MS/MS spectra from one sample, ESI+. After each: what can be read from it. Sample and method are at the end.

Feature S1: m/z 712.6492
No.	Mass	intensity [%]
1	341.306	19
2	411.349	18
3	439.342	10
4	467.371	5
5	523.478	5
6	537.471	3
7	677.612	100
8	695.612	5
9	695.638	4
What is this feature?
Best ion formula, uncertain: C43H86NO6+. Observed at 485 s.

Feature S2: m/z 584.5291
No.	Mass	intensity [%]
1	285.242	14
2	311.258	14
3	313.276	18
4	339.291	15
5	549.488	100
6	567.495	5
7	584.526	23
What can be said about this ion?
Peaks explained: 549.488 C35H65O4+, 339.291 C21H39O3+, 313.276 C19H37O3+, 311.258 C19H35O3+, 285.242 C17H33O3+. C35H70NO5+; most likely C35H66O5 as [M+NH4]+. No structure assigned. Class: Glycerolipids. Observed at 453 s.

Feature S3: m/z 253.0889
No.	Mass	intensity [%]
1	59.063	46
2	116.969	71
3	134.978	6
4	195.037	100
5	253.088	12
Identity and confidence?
Not annotated. Observed at 120 s.

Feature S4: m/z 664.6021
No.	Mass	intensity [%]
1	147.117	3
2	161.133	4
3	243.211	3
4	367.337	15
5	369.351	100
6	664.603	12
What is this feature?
Assigned ions: 369.351 C27H45+, 367.337 C27H43+. Fragments are those of a cholesteryl ester. Mass fits CE 18:3, C45H74O2, as [M+NH4]+. The chain is known only by its carbons and double bonds. Observed at 631 s.

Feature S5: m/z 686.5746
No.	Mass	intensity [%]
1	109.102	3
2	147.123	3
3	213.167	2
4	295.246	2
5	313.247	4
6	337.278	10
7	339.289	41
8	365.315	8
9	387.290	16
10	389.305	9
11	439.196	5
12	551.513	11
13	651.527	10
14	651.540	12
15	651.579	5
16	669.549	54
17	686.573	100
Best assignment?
Fragments: 669.549 C43H73O5+, 387.290 C25H39O3+, 339.289 C21H39O3+. Level 3: DG 40:6 | C43H72O5 | [M+NH4]+. Observed at 466 s.

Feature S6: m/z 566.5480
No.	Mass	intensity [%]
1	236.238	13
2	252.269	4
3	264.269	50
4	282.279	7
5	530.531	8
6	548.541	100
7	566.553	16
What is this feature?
Fragment formulas: 548.541 C36H70NO2+, 530.531 C36H68NO+, 282.279 C18H36NO+, 264.269 C18H34N+, 252.269 C17H34N+, 236.238 C16H30N+. Fragments are those of a ceramide. Mass fits Cer 18:1;O2/18:0, C36H71NO3, as [M+H]+. Observed at 451 s.

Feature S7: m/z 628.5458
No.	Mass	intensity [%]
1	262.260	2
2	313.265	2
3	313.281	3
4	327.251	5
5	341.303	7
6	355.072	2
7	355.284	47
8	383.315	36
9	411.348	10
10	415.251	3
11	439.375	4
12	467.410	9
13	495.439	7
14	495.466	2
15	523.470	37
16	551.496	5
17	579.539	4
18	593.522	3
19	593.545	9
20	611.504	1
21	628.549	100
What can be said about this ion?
Fragment formulas: 523.470 C33H63O4+, 355.284 C21H39O4+. C37H74NO6+; most likely C37H70O6 as [M+NH4]+. No structure assigned. Class: Glycerolipids. Observed at 504 s.

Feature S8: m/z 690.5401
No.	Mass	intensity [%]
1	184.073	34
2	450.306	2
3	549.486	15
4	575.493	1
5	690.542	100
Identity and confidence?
Main product ions: 549.486 C35H65O4+, 184.073 C5H15NO4P+. Level 3: PC O-30:1 | C38H76NO7P | [M+H]+. Sum composition; the individual chains are not resolved. Observed at 381 s.

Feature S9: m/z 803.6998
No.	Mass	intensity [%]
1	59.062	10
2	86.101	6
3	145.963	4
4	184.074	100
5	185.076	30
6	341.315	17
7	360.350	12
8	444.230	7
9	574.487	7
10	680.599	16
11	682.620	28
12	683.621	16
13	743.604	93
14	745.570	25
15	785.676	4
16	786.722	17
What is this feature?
Peaks explained: 680.599 C38H83NO6P+, 184.074 C5H15NO4P+. Fragments are those of a sphingomyelin. Mass fits SM 41:0;O2, C46H95N2O6P, as [M+H]+. Observed at 556 s.

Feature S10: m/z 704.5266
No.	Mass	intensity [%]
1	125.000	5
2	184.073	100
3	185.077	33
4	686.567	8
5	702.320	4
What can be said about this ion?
Main product ions: 184.073 C5H15NO4P+, 125.000 C2H6O4P+. Lipid: PC 30:1 (C38H74NO8P, [M+H]+). Observed at 352 s.

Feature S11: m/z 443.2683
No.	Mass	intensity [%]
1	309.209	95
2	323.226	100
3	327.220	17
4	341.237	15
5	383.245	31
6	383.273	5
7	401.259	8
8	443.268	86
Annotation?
No annotation. Observed at 194 s.

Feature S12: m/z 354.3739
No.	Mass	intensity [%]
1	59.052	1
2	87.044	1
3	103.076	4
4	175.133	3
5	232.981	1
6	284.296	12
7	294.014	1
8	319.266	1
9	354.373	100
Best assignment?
C23H48NO+; most likely C23H47NO as [M+H]+. No structure assigned. Observed at 305 s.
Possible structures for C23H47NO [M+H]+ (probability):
- CCCCCCCCCCCCCCCCCC(=O)NCC(C)CC (in silico) (0.06)
- N-(3-methylbutyl)octadecanamide, CCCCCCCCCCCCCCCCCC(=O)NCCC(C)C (0.05)
- none of these (0.89)

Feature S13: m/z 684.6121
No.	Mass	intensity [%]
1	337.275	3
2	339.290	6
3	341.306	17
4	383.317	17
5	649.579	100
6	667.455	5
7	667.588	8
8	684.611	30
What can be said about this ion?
Peaks explained: 667.588 C41H79O6+, 649.579 C41H77O5+, 383.317 C23H43O4+, 341.306 C21H41O3+. C41H82NO6+; most likely C41H78O6 as [M+NH4]+. No structure assigned. Observed at 460 s.

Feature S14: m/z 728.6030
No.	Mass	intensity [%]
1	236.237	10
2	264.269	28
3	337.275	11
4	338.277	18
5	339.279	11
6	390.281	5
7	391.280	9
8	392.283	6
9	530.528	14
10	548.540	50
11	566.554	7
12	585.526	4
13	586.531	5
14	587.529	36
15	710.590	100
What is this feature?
Assigned ions: 710.590 C42H80NO7+, 587.529 C35H71O6+, 548.540 C36H70NO2+. C42H82NO8+; most likely C42H81NO8 as [M+H]+. No structure assigned. Class: Sphingolipids. Observed at 412 s.

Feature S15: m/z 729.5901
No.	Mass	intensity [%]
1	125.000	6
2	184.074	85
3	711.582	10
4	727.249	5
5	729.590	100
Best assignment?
Fragment formulas: 711.582 C41H80N2O5P+, 184.074 C5H15NO4P+, 125.000 C2H6O4P+. [M+H]+ of SM 36:2;O2, C41H81N2O6P (rule-based lipid annotation). Observed at 367 s.

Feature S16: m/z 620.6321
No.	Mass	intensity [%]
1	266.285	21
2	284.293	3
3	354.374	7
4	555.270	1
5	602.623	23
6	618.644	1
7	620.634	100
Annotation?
Fragment formulas: 602.623 C41H80NO+, 354.374 C23H48NO+, 266.285 C18H36N+. The ion is C41H82NO2+. Observed at 532 s.

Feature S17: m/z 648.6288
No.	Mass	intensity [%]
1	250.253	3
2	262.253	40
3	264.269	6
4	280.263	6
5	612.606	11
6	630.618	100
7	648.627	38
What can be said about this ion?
Fragments: 630.618 C42H80NO2+, 612.606 C42H78NO+, 264.269 C18H34N+, 262.253 C18H32N+. The ion is C42H82NO3+. Observed at 522 s.

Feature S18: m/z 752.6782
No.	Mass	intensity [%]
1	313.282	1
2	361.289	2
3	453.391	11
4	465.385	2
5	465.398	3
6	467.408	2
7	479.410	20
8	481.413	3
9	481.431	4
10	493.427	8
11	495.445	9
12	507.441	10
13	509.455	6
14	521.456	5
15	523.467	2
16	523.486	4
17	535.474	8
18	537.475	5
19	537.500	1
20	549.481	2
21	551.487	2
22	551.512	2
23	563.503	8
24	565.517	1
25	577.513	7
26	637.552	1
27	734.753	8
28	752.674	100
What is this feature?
Main product ions: 563.503 C36H67O4+, 535.474 C34H63O4+, 507.441 C32H59O4+, 495.445 C31H59O4+, 493.427 C31H57O4+, 479.410 C30H55O4+. The ion is C46H90NO6+. Observed at 586 s.

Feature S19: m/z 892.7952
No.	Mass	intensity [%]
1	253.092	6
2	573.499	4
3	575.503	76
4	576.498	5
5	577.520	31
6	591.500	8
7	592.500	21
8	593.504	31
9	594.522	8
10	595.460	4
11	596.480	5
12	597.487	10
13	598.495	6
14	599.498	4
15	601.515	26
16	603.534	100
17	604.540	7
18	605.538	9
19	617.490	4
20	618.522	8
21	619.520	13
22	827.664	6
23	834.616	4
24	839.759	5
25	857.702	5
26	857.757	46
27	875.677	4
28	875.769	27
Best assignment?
Fragment formulas: 857.757 C55H101O6+, 603.534 C39H71O4+, 575.503 C37H67O4+. The ion is C55H106NO7+. Observed at 572 s.

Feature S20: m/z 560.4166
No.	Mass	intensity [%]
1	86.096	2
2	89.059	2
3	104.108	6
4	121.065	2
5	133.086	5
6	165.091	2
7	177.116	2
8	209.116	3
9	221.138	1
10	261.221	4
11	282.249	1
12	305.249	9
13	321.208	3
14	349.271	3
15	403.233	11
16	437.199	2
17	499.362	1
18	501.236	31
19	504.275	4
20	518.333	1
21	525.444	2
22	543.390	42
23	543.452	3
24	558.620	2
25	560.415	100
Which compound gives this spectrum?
Main product ions: 543.390 C30H55O8+, 403.233 C20H35O8+, 305.249 C20H33O2+, 261.221 C18H29O+, 209.116 C12H17O3+, 165.091 C10H13O2+. C30H58NO8+; most likely C30H54O8 as [M+NH4]+. No structure assigned. Observed at 109 s.
Possible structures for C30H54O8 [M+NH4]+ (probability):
- CCCCCCCCCCc1ccc(OCCOCCOCCOCCOCCOCCOCCO)cc1 (in silico) (0.11)
- CCCCCCCC(C)(C)c1ccc(OCCOCCOCCOCCOCCOCCOCCO)cc1 (in silico) (0.04)
- none of these (0.85)

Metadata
Source: Homo sapiens
Clinical group: bipolar disorder (type I)
Material: fasted plasma
Method: positive mode QTOF
Study: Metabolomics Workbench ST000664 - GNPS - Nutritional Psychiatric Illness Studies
